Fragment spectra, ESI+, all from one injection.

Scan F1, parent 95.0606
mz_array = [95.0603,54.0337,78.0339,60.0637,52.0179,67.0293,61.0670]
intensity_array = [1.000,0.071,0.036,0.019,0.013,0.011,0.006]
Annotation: Composition C5H7N2+; not identified further. Confidence 0.98.
Peaks:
95.0603: precursor
78.0339: C5H4N+ loss of NH3
67.0293: C3H3N2+ loss of C2H4
54.0337: C3H4N+ loss of C2H3N
52.0179: C3H2N+ loss of C2H5N

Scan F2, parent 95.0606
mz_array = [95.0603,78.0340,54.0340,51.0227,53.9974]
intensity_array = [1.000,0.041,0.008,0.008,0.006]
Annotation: Likely formula C5H6N2 ([M+H]+, ion C5H7N2+). Likely class: Pyridines and derivatives. Confidence 0.99.
Candidates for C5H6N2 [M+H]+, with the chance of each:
2-Aminopyridine, Nc1ccccn1 (41%)
4-aminopyridine, N=c1cc[nH]cc1 (25%)
3-Pyridinamine, Nc1cccnc1 (5%)
not listed (29%)
Peaks:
95.0603: precursor
78.0340: C5H4N+ loss of NH3
54.0340: C3H4N+ loss of C2H3N
51.0227: C4H3+ loss of CH4N2

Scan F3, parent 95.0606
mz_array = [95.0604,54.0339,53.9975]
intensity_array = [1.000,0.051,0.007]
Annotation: Composition C5H7N2+; not identified further. Confidence 1.00.
Peaks:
95.0604: precursor
54.0339: C3H4N+ loss of C2H3N

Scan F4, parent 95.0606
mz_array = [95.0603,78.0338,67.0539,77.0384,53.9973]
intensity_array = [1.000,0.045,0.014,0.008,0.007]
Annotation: Likely formula C5H6N2 ([M+H]+, ion C5H7N2+). Confidence 0.98.
Candidates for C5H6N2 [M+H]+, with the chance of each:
4-aminopyridine, N=c1cc[nH]cc1 (41%)
2-Aminopyridine, Nc1ccccn1 (28%)
3-Pyridinamine, Nc1cccnc1 (7%)
not listed (24%)
Peaks:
95.0603: precursor
78.0338: C5H4N+ loss of NH3

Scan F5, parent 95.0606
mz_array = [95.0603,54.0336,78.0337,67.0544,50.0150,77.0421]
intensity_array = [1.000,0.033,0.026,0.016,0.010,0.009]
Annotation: Composition C5H7N2+; not identified further. Confidence 1.00.
Peaks:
95.0603: precursor
78.0337: C5H4N+ loss of NH3
54.0336: C3H4N+ loss of C2H3N
50.0150: C4H2+•

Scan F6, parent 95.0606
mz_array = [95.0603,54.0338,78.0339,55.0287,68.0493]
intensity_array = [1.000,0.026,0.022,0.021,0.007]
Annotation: Composition C5H7N2+; not identified further. Confidence 1.00.
Peaks:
95.0603: precursor
78.0339: C5H4N+ loss of NH3
68.0493: C4H6N+ loss of HCN
55.0287: C2H3N2+ loss of C3H4
54.0338: C3H4N+ loss of C2H3N

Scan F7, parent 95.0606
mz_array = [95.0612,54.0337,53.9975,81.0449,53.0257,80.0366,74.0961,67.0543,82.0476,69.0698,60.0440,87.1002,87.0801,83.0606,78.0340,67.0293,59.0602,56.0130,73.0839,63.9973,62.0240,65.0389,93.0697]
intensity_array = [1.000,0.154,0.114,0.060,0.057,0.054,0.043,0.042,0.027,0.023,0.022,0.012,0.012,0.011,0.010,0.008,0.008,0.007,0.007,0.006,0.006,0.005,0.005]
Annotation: Composition C5H7N2+; not identified further. Confidence 0.99.
Peaks:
95.0612: precursor
81.0449: C4H5N2+ loss of CH2
80.0366: C4H4N2+•
78.0340: C5H4N+ loss of NH3
67.0293: C3H3N2+ loss of C2H4
54.0337: C3H4N+ loss of C2H3N

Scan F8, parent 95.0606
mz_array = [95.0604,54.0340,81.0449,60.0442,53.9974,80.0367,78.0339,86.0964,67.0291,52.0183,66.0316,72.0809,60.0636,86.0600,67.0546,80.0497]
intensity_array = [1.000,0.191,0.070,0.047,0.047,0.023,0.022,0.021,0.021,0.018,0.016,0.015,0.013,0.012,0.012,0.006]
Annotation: Composition C5H7N2+; not identified further. Confidence 0.99.
Peaks:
95.0604: precursor
81.0449: C4H5N2+ loss of CH2
80.0367: C4H4N2+•
78.0339: C5H4N+ loss of NH3
67.0291: C3H3N2+ loss of C2H4
54.0340: C3H4N+ loss of C2H3N
52.0183: C3H2N+ loss of C2H5N

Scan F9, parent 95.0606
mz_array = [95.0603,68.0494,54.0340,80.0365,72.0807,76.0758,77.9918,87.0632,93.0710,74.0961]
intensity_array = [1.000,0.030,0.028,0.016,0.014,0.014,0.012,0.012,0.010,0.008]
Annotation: Composition C5H7N2+; not identified further. Confidence 1.00.
Peaks:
95.0603: precursor
80.0365: C4H4N2+•
68.0494: C4H6N+ loss of HCN
54.0340: C3H4N+ loss of C2H3N

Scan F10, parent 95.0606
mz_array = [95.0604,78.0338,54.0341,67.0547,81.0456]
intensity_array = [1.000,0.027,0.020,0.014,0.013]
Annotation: Composition C5H7N2+; not identified further. Confidence 1.00.
Peaks:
95.0604: precursor
81.0456: C4H5N2+ loss of CH2
78.0338: C5H4N+ loss of NH3
54.0341: C3H4N+ loss of C2H3N

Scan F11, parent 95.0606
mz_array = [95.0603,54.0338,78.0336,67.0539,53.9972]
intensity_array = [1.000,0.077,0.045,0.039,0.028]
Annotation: Composition C5H7N2+; not identified further. Confidence 0.99.
Peaks:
95.0603: precursor
78.0336: C5H4N+ loss of NH3
54.0338: C3H4N+ loss of C2H3N

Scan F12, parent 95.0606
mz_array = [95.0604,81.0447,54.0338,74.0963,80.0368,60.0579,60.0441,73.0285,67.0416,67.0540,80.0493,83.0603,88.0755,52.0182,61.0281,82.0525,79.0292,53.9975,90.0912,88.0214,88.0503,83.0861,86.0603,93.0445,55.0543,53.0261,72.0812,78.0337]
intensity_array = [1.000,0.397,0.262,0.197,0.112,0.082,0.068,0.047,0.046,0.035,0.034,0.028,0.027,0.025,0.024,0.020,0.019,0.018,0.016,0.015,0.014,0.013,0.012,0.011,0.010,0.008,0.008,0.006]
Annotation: Composition C5H7N2+; not identified further. Confidence 0.99.
Peaks:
95.0604: precursor
81.0447: C4H5N2+ loss of CH2
80.0368: C4H4N2+•
79.0292: C4H3N2+ loss of CH4
54.0338: C3H4N+ loss of C2H3N
52.0182: C3H2N+ loss of C2H5N
